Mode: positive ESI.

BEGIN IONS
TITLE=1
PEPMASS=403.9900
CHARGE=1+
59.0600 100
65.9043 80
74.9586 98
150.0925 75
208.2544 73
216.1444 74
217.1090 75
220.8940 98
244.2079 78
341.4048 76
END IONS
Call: Not annotated. Retention 735 s. Energy setting: 35.

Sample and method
Sample origin: Homo sapiens
Acquired on: Thermo Orbitrap Fusion Lumos Tribrid
Study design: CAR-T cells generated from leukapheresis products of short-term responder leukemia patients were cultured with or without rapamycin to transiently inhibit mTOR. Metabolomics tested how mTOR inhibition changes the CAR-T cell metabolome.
Treatment: rapamycin (mTOR inhibitor)
Material: CAR-T cells
Health: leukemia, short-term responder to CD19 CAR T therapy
Method: HILIC positive mode
Study: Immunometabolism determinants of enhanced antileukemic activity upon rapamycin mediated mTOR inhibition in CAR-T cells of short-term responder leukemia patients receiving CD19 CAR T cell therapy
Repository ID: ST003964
